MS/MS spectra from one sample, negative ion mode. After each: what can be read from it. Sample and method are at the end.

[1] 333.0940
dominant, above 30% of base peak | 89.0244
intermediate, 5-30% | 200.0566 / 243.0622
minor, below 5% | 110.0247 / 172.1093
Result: Best ion formula, uncertain: C12H17N2O9-. It comes off at 61 s. CE 30.
Peak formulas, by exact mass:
243.0622 = C9H11N2O6- (C3H6O3 lost)
200.0566 = C8H10NO5- (C4H7NO4 lost)
110.0247 = C5H4NO2-
89.0244 = C3H5O3-

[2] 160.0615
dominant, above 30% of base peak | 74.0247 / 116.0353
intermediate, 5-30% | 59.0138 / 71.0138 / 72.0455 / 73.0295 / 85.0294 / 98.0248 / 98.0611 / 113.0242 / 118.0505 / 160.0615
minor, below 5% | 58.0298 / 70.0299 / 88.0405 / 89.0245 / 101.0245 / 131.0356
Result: Level 3: C6H11NO4 | [M-H]- | CC(=O)NC(C(=O)O)C(C)O or isomer. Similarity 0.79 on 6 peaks. It comes off at 62 s. CE 30.
Peak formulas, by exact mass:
160.0615 = precursor
118.0505 = C4H8NO3- (C2H2O lost)
116.0353 = C4H6NO3- (C2H4O lost)
98.0248 = C4H4NO2- (C2H6O2 lost)
74.0247 = C2H4NO2- (C4H6O2 lost)
72.0455 = C3H6NO- (C3H4O3 lost)
70.0299 = C3H4NO- (C3H6O3 lost)

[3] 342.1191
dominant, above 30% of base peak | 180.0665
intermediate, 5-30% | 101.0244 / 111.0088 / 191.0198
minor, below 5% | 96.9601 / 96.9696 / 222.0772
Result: Ion C15H20NO8-, likely [M-H]- of C15H21NO8; structure open. It comes off at 62 s. CE 30.
Possible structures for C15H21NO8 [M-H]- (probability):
0.06 beta-Glucopyranosyl-O-tyrosine, NC(Cc1ccc(OC2OC(CO)C(O)C(O)C2O)cc1)C(=O)O
0.05 NC(Cc1ccc(O)cc1)C(=O)OCC1(O)OC(CO)C(O)C1O
0.89 none of these
Peak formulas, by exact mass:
191.0198 = C6H7O7- (C9H13NO lost)
180.0665 = C9H10NO3- (C6H10O5 lost)
111.0088 = C5H3O3-
101.0244 = C4H5O3-

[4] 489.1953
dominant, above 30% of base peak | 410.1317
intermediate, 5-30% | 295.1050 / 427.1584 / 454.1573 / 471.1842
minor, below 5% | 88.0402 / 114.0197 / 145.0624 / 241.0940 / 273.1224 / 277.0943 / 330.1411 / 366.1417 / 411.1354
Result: Ion C18H29N6O10-, likely [M-H]- of C18H30N6O10; structure open. It comes off at 63 s. CE 30.
Peak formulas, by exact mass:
471.1842 = C18H27N6O9- (H2O lost)
454.1573 = C18H24N5O9- (H2O + NH3 lost)
427.1584 = C16H23N6O8- (C2H6O2 lost)
410.1317 = C16H20N5O8- (C2H9NO2 lost)
295.1050 = C12H15N4O5- (C6H14N2O5 lost)
277.0943 = C12H13N4O4-

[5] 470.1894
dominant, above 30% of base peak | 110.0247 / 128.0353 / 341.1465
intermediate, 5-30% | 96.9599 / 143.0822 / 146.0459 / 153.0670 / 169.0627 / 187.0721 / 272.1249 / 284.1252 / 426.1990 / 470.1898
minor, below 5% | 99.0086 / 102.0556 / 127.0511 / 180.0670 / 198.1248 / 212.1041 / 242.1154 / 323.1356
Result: Composition C19H28N5O9-; not identified further. Likely class: Polypeptides. It comes off at 63 s. CE 30.
Peak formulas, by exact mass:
470.1898 = precursor
426.1990 = C18H28N5O7- (CO2 lost)
341.1465 = C14H21N4O6- (C5H7NO3 lost)
284.1252 = C12H18N3O5- (C7H10N2O4 lost)
272.1249 = C11H18N3O5- (C8H10N2O4 lost)
212.1041 = C9H14N3O3-
187.0721 = C7H11N2O4-
169.0627 = C7H9N2O3-
153.0670 = C7H9N2O2-
146.0459 = C5H8NO4-
143.0822 = C6H11N2O2-
128.0353 = C5H6NO3-
110.0247 = C5H4NO2-

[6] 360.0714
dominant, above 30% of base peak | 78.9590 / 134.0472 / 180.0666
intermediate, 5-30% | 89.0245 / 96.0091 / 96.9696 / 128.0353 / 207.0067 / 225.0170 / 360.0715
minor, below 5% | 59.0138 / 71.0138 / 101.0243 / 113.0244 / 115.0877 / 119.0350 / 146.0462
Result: Composition C11H15N5O7P-; not identified further. It comes off at 64 s. CE 30.
Peak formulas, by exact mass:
360.0715 = precursor
225.0170 = C6H10O7P- (C5H5N5 lost)
207.0067 = C6H8O6P- (C5H7N5O lost)
180.0666 = C9H10NO3- (C2H5N4O4P lost)
146.0462 = C5H8NO4-
134.0472 = C5H4N5-
128.0353 = C5H6NO3-
96.9696 = H2O4P-
96.0091 = C4H2NO2-
89.0245 = C3H5O3-
78.9590 = O3P-
59.0138 = C2H3O2-

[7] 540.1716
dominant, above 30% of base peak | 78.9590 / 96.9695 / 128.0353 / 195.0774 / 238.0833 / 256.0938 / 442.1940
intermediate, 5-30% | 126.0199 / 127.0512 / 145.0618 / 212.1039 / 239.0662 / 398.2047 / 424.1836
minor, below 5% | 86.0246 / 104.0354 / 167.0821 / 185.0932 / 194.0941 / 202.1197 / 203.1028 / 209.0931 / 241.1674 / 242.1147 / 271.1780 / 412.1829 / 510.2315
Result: Ion C18H31N5O12P-, likely [M-H]- of C18H32N5O12P; structure open. Likely class: Polypeptides. It comes off at 64 s. CE 30.
Peak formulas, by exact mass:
442.1940 = C18H28N5O8- (H3PO4 lost)
398.2047 = C17H28N5O6- (CH3O6P lost)
256.0938 = C10H14N3O5-
241.1674 = C11H21N4O2-
238.0833 = C10H12N3O4-
212.1039 = C9H14N3O3-
195.0774 = C9H11N2O3-
185.0932 = C8H13N2O3-
145.0618 = C5H9N2O3-
128.0353 = C5H6NO3-
127.0512 = C5H7N2O2-
126.0199 = C5H4NO3-
96.9695 = H2O4P-
78.9590 = O3P-

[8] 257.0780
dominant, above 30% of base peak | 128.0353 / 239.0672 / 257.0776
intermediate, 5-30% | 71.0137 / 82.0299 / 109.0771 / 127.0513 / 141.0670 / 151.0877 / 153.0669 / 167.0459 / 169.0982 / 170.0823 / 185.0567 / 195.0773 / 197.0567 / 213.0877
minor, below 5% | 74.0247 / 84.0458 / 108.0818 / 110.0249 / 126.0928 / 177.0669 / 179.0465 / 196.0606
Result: Composition C10H13N2O6-; not identified further. Likely class: Carboxylic acids and derivatives. It comes off at 64 s. CE 30.
Peak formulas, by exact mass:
257.0776 = precursor
239.0672 = C10H11N2O5- (H2O lost)
213.0877 = C9H13N2O4- (CO2 lost)
197.0567 = C8H9N2O4- (C2H4O2 lost)
195.0773 = C9H11N2O3- (CH2O3 lost)
185.0567 = C7H9N2O4- (C3H4O2 lost)
170.0823 = C8H12NO3- (C2HNO3 lost)
169.0982 = C8H13N2O2- (C2O4 lost)
167.0459 = C7H7N2O3- (C3H6O3 lost)
153.0669 = C7H9N2O2- (C3H4O4 lost)
151.0877 = C8H11N2O- (C2H2O5 lost)
141.0670 = C6H9N2O2- (C4H4O4 lost)
128.0353 = C5H6NO3- (C5H7NO3 lost)
127.0513 = C5H7N2O2- (C5H6O4 lost)
109.0771 = C6H9N2- (C4H4O6 lost)
82.0299 = C4H4NO- (C6H9NO5 lost)
71.0137 = C3H3O2- (C7H10N2O4 lost)

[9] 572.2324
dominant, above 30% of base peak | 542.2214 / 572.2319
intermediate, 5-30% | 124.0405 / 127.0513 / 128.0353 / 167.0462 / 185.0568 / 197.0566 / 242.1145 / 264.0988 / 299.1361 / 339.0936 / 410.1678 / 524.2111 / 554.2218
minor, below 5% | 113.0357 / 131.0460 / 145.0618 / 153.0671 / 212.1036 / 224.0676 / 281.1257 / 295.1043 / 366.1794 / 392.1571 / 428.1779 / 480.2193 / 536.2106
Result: Ion C22H34N7O11-, likely [M-H]- of C22H35N7O11; structure open. It comes off at 64 s. CE 30.
Peak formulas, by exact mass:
572.2319 = precursor
554.2218 = C22H32N7O10- (H2O lost)
542.2214 = C21H32N7O10- (CH2O lost)
536.2106 = C22H30N7O9- (2 H2O lost)
524.2111 = C21H30N7O9- (CH4O2 lost)
428.1779 = C17H26N5O8- (C5H8N2O3 lost)
299.1361 = C12H19N4O5-
281.1257 = C12H17N4O4-
264.0988 = C12H14N3O4-
242.1145 = C10H16N3O4-
224.0676 = C9H10N3O4-
212.1036 = C9H14N3O3-
197.0566 = C8H9N2O4-
185.0568 = C7H9N2O4-
167.0462 = C7H7N2O3-
153.0671 = C7H9N2O2-
145.0618 = C5H9N2O3-
131.0460 = C4H7N2O3-
128.0353 = C5H6NO3-
127.0513 = C5H7N2O2-
124.0405 = C6H6NO2-
113.0357 = C4H5N2O2-

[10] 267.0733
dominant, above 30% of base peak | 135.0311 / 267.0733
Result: Ion C10H11N4O5-, likely [M-H]- of C10H12N4O5; structure open. It comes off at 65 s. CE 30.
Possible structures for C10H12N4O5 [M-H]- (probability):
0.16 Inosine, O=c1nc[nH]c2c1ncn2C1OC(CO)C(O)C1O
0.15 Allopurinol riboside, OCC1OC(n2ncc3c(O)ncnc32)C(O)C1O
0.04 2-(6-hydroxypurin-9-yl)oxane-3,4,5-triol, Oc1ncnc2c1ncn2C1OCC(O)C(O)C1O
0.65 none of these
Peak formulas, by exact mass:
267.0733 = precursor
135.0311 = C5H3N4O- (C5H8O4 lost)

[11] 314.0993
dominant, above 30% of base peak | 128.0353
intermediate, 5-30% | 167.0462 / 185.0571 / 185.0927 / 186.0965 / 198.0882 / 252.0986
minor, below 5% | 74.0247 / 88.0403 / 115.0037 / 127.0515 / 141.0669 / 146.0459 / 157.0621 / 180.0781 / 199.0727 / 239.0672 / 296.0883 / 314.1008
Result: Ion C12H16N3O7-, likely [M-H]- of C12H17N3O7; structure open. It comes off at 65 s. CE 30.
Possible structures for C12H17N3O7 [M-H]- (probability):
0.09 O=C(O)CCC(NC(=O)C1CCC(=O)N1)C(=O)NCC(=O)O (in silico)
0.04 NCC(=O)N1C(=O)CCC1C(=O)NC(CCC(=O)O)C(=O)O
0.03 O=C(O)CCC(NC(=O)CNC(=O)C1CCC(=O)N1)C(=O)O (in silico)
0.84 none of these
Peak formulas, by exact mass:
314.1008 = precursor
252.0986 = C11H14N3O4- (CH2O3 lost)
198.0882 = C8H12N3O3- (C4H4O4 lost)
185.0927 = C8H13N2O3- (C4H3NO4 lost)
185.0571 = C7H9N2O4- (C5H7NO3 lost)
167.0462 = C7H7N2O3- (C5H9NO4 lost)
128.0353 = C5H6NO3- (C7H10N2O4 lost)
88.0403 = C3H6NO2-
74.0247 = C2H4NO2-

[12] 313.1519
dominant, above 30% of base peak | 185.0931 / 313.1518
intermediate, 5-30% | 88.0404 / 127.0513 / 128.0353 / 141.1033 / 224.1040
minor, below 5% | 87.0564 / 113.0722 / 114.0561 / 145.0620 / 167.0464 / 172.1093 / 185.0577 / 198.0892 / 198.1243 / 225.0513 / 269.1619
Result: Ion C13H21N4O5-, likely [M-H]- of C13H22N4O5; structure open. Likely class: Polypeptides. It comes off at 66 s. CE 30.
Possible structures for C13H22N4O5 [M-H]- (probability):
0.12 CC(N)C(=O)NCC(=O)N1CCCC1C(=O)NC(C)C(=O)O (in silico)
0.06 CC(NC(=O)C1CCCN1C(=O)C(C)NC(=O)CN)C(=O)O
0.82 none of these
Peak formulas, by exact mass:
313.1518 = precursor
224.1040 = C10H14N3O3- (C3H7NO2 lost)
185.0931 = C8H13N2O3- (C5H8N2O2 lost)
141.1033 = C7H13N2O- (C6H8N2O4 lost)
128.0353 = C5H6NO3- (C8H15N3O2 lost)
127.0513 = C5H7N2O2- (C8H14N2O3 lost)
88.0404 = C3H6NO2-
87.0564 = C3H7N2O-

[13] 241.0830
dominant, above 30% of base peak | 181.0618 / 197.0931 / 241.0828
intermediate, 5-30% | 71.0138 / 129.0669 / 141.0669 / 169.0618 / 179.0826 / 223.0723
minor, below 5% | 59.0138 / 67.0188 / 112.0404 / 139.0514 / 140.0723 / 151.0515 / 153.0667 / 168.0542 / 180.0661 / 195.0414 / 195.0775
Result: Composition C10H13N2O5-; not identified further. Likely class: Carboxylic acids and derivatives. It comes off at 66 s. CE 30.
Peak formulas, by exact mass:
241.0828 = precursor
223.0723 = C10H11N2O4- (H2O lost)
197.0931 = C9H13N2O3- (CO2 lost)
181.0618 = C8H9N2O3- (C2H4O2 lost)
179.0826 = C9H11N2O2- (CH2O3 lost)
169.0618 = C7H9N2O3- (C3H4O2 lost)
141.0669 = C6H9N2O2- (C4H4O3 lost)
139.0514 = C6H7N2O2- (C4H6O3 lost)
129.0669 = C5H9N2O2- (C5H4O3 lost)
112.0404 = C5H6NO2- (C5H7NO3 lost)
71.0138 = C3H3O2- (C7H10N2O3 lost)
59.0138 = C2H3O2- (C8H10N2O3 lost)

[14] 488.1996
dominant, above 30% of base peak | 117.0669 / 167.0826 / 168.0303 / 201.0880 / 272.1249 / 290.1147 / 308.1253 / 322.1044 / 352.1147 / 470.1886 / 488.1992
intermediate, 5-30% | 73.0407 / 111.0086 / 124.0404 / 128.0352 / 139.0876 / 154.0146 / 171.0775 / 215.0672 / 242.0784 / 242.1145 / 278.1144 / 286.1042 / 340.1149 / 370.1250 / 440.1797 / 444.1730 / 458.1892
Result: Ion C19H30N5O10-, likely [M-H]- of C19H31N5O10; structure open. Likely class: Polypeptides. It comes off at 67 s. CE 30.
Peak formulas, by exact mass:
488.1992 = precursor
470.1886 = C19H28N5O9- (H2O lost)
458.1892 = C18H28N5O9- (CH2O lost)
444.1730 = C17H26N5O9- (C2H4O lost)
440.1797 = C18H26N5O8- (CH4O2 lost)
370.1250 = C15H20N3O8- (C4H10N2O2 lost)
352.1147 = C15H18N3O7- (C4H12N2O3 lost)
340.1149 = C14H18N3O7- (C5H12N2O3 lost)
322.1044 = C14H16N3O6- (C5H14N2O4 lost)
308.1253 = C14H18N3O5- (C5H12N2O5 lost)
290.1147 = C14H16N3O4- (C5H14N2O6 lost)
286.1042 = C11H16N3O6-
278.1144 = C13H16N3O4-
272.1249 = C11H18N3O5-
242.1145 = C10H16N3O4-
242.0784 = C9H12N3O5-
215.0672 = C8H11N2O5-
201.0880 = C8H13N2O4-
171.0775 = C7H11N2O3-
168.0303 = C7H6NO4-
167.0826 = C8H11N2O2-
154.0146 = C6H4NO4-
139.0876 = C7H11N2O-
128.0352 = C5H6NO3-
124.0404 = C6H6NO2-
117.0669 = C4H9N2O2-
111.0086 = C5H3O3-
73.0407 = C2H5N2O-

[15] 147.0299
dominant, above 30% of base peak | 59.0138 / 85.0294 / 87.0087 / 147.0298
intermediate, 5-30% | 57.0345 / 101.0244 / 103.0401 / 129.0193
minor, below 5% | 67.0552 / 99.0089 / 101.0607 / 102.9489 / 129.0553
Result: Composition C5H7O5-; not identified further. It comes off at 68 s. CE 30.
Peak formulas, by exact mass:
147.0298 = precursor
129.0193 = C5H5O4- (H2O lost)
103.0401 = C4H7O3- (CO2 lost)
101.0244 = C4H5O3- (CH2O2 lost)
87.0087 = C3H3O3- (C2H4O2 lost)
85.0294 = C4H5O2- (CH2O3 lost)
59.0138 = C2H3O2- (C3H4O3 lost)
57.0345 = C3H5O- (C2H2O4 lost)

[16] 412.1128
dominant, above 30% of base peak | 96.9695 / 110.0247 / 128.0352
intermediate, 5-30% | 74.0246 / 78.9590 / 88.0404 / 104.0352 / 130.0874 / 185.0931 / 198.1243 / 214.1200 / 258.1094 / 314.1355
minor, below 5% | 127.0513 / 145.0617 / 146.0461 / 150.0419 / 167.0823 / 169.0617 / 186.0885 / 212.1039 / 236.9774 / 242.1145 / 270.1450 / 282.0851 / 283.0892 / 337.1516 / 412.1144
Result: Ion C13H23N3O10P-, likely [M-H]- of C13H24N3O10P; structure open. It comes off at 68 s. CE 30.
Peak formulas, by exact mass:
412.1144 = precursor
314.1355 = C13H20N3O6- (H3PO4 lost)
282.0851 = C8H17N3O6P- (C5H6O4 lost)
258.1094 = C10H16N3O5- (C3H7O5P lost)
242.1145 = C10H16N3O4- (C3H7O6P lost)
214.1200 = C9H16N3O3- (C4H7O7P lost)
212.1039 = C9H14N3O3-
198.1243 = C9H16N3O2-
185.0931 = C8H13N2O3-
146.0461 = C5H8NO4-
130.0874 = C6H12NO2-
128.0352 = C5H6NO3-
127.0513 = C5H7N2O2-
110.0247 = C5H4NO2-
104.0352 = C3H6NO3-
96.9695 = H2O4P-
88.0404 = C3H6NO2-
78.9590 = O3P-
74.0246 = C2H4NO2-

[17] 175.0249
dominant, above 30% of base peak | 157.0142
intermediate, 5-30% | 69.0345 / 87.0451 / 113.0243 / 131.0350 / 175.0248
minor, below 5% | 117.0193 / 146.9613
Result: C6H8O6, seen as [M-H]-. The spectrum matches Tricarballylic acid, O=C(O)CC(CC(=O)O)C(=O)O (MSI level 2). Stereochemistry is not determined. Belongs to Organic acids and derivatives > Carboxylic acids and derivatives. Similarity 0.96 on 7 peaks. It comes off at 68 s. CE 30.
Peak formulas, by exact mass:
175.0248 = precursor
157.0142 = C6H5O5- (H2O lost)
131.0350 = C5H7O4- (CO2 lost)
113.0243 = C5H5O3- (CH2O3 lost)
87.0451 = C4H7O2- (C2O4 lost)
69.0345 = C4H5O- (C2H2O5 lost)

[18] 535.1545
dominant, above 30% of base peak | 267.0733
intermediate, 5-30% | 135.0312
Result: Composition C20H23N8O10-; not identified further. Likely class: Purine nucleosides. It comes off at 69 s. CE 30.
Peak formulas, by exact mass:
267.0733 = C10H11N4O5-
135.0312 = C5H3N4O-

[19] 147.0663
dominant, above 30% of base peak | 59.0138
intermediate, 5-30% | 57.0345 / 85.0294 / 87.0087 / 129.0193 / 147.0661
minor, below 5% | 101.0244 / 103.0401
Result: Composition C6H11O4-; not identified further. It comes off at 69 s. CE 30.
Peak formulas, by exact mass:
147.0661 = precursor
87.0087 = C3H3O3- (C3H8O lost)
85.0294 = C4H5O2- (C2H6O2 lost)
59.0138 = C2H3O2- (C4H8O2 lost)
57.0345 = C3H5O- (C3H6O3 lost)

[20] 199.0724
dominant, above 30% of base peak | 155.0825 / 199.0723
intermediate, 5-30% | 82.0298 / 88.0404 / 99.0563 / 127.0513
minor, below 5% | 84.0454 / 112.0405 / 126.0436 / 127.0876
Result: Composition C8H11N2O4-; not identified further. Likely class: Carboxylic acids and derivatives. It comes off at 69 s. CE 30.
Peak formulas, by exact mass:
199.0723 = precursor
155.0825 = C7H11N2O2- (CO2 lost)
127.0513 = C5H7N2O2- (C3H4O2 lost)
99.0563 = C4H7N2O- (C4H4O3 lost)
88.0404 = C3H6NO2- (C5H5NO2 lost)
82.0298 = C4H4NO- (C4H7NO3 lost)

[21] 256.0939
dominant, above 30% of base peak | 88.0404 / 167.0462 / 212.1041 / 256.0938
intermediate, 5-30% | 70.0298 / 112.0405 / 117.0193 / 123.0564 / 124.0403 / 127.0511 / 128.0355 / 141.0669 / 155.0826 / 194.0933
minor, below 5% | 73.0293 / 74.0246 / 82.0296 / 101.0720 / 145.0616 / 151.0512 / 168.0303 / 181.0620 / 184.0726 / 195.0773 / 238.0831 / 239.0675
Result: Composition C10H14N3O5-; not identified further. It comes off at 70 s. CE 30.
Peak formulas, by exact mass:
256.0938 = precursor
238.0831 = C10H12N3O4- (H2O lost)
212.1041 = C9H14N3O3- (CO2 lost)
194.0933 = C9H12N3O2- (CH2O3 lost)
168.0303 = C7H6NO4- (C3H8N2O lost)
167.0462 = C7H7N2O3- (C3H7NO2 lost)
155.0826 = C7H11N2O2- (C3H3NO3 lost)
141.0669 = C6H9N2O2- (C4H5NO3 lost)
128.0355 = C5H6NO3- (C5H8N2O2 lost)
127.0511 = C5H7N2O2- (C5H7NO3 lost)
124.0403 = C6H6NO2- (C4H8N2O3 lost)
123.0564 = C6H7N2O- (C4H7NO4 lost)
117.0193 = C4H5O4- (C6H9N3O lost)
112.0405 = C5H6NO2- (C5H8N2O3 lost)
101.0720 = C4H9N2O- (C6H5NO4 lost)
88.0404 = C3H6NO2- (C7H8N2O3 lost)
70.0298 = C3H4NO- (C7H10N2O4 lost)

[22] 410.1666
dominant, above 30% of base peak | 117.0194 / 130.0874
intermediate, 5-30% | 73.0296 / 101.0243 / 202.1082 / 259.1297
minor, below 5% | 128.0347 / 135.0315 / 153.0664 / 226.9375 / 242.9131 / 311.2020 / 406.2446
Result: The ion is best explained as C16H28NO11-. It comes off at 70 s. CE 30.
Peak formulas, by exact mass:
202.1082 = C9H16NO4-
130.0874 = C6H12NO2-
117.0194 = C4H5O4-
101.0243 = C4H5O3-
73.0296 = C3H5O2-

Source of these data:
Source: Lacticaseibacillus casei
Instrument: Thermo Orbitrap Exploris 120
Study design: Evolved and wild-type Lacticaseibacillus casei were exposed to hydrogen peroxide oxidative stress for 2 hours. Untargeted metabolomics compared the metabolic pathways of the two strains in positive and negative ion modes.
Method: negative ion mode, reversed phase
Medium: MRS
Genotype: wild type
Dose: 1.5 mM
Time: 2 hours
Treatment: hydrogen peroxide oxidative stress
Material: bacterial cells
Dataset: Study on the metabolic pathways of evolutionary Lacticaseibacillus casei and wild-type Lacticaseibacillus casei under oxidative stress
